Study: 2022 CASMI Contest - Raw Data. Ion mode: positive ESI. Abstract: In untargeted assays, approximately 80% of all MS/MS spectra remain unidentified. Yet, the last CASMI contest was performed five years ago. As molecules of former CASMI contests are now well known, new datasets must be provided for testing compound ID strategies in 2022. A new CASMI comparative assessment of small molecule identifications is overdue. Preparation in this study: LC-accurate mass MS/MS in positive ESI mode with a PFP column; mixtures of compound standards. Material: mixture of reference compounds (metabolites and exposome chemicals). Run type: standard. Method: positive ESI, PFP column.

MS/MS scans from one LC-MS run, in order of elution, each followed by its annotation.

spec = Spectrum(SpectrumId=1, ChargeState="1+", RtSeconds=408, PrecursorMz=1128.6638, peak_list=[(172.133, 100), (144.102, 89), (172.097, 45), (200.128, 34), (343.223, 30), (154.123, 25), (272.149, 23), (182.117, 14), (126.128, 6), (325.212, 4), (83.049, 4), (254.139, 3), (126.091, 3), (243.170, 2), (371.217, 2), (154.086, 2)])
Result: Ion C54H94N7O18+, likely [M+NH4]+ of C54H90N6O18; structure open.
Ranked candidates for C54H90N6O18 [M+NH4]+: 0.23 valinomycin, CC1OC(=O)C(C(C)C)N=C(O)C(C(C)C)OC(=O)C(C(C)C)N=C(O)C(C)OC(=O)C(C(C)C)N=C(O)C(C(C)C)OC(=O)C(C(C)C)N=C(O)C(C)OC(=O)C(C(C)C)N=C(O)C(C(C)C)OC(=O)C(C(C)C)N=C1O; 0.11 CC1NC(=O)C(C(C)C)OC(=O)C(C(C)C)NC(=O)C(C(C)C)OC(=O)C(C)NC(=O)C(C(C)C)OC(=O)C(C(C)C)NC(=O)C(C(C)C)OC(=O)C(C)NC(=O)C(C(C)C)OC(=O)C(C(C)C)NC(=O)C(C(C)C)OC1=O (in silico); 0.66 something else
Assigned peaks: m/z 343.223 C17H31N2O5+; m/z 325.212 C17H29N2O4+; m/z 272.149 C13H22NO5+; m/z 200.128 C10H18NO3+; m/z 182.117 C10H16NO2+; m/z 172.133 C9H18NO2+; m/z 172.097 C8H14NO3+; m/z 154.123 C9H16NO+; m/z 144.102 C7H14NO2+; m/z 126.128 C8H16N+

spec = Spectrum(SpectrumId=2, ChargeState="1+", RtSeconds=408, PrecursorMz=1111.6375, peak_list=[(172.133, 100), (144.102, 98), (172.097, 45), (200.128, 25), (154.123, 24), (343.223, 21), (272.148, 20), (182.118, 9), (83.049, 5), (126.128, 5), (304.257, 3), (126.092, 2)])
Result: Ion formula C54H91N6O18+; adduct and structure open.
Assigned peaks: m/z 343.223 C17H31N2O5+; m/z 272.148 C13H22NO5+; m/z 200.128 C10H18NO3+; m/z 182.118 C10H16NO2+; m/z 172.133 C9H18NO2+; m/z 172.097 C8H14NO3+; m/z 154.123 C9H16NO+; m/z 144.102 C7H14NO2+; m/z 126.128 C8H16N+; m/z 83.049 C5H7O+

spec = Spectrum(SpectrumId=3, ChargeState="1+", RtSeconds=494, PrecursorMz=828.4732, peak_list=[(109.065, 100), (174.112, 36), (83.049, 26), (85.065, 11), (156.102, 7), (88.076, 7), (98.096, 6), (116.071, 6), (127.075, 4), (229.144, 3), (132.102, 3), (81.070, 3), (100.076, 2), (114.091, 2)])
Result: Ion formula C42H70NO15+; adduct and structure open. Likely class: Carboxylic acids and derivatives.
Assigned peaks: m/z 174.112 C8H16NO3+; m/z 156.102 C8H14NO2+; m/z 116.071 C5H10NO2+; m/z 109.065 C7H9O+; m/z 98.096 C6H12N+; m/z 88.076 C4H10NO+; m/z 85.065 C5H9O+; m/z 83.049 C5H7O+

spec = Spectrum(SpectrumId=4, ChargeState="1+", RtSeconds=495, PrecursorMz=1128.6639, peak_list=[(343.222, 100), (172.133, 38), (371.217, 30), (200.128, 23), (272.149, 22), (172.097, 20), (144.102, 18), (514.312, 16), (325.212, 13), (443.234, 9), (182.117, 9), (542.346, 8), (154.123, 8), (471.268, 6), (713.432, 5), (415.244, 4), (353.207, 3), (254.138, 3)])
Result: Ion C54H94N7O18+, likely [M+NH4]+ of C54H90N6O18; structure open. Likely class: Peptidomimetics.
Ranked candidates for C54H90N6O18 [M+NH4]+: 0.30 valinomycin, CC1OC(=O)C(C(C)C)N=C(O)C(C(C)C)OC(=O)C(C(C)C)N=C(O)C(C)OC(=O)C(C(C)C)N=C(O)C(C(C)C)OC(=O)C(C(C)C)N=C(O)C(C)OC(=O)C(C(C)C)N=C(O)C(C(C)C)OC(=O)C(C(C)C)N=C1O; 0.70 something else
Assigned peaks: m/z 471.268 C35H35O+; m/z 443.234 C16H35N4O10+; m/z 371.217 C18H31N2O6+; m/z 343.222 C17H31N2O5+; m/z 325.212 C17H29N2O4+; m/z 272.149 C13H22NO5+; m/z 200.128 C10H18NO3+; m/z 182.117 C10H16NO2+; m/z 172.133 C9H18NO2+; m/z 172.097 C8H14NO3+; m/z 154.123 C9H16NO+; m/z 144.102 C7H14NO2+
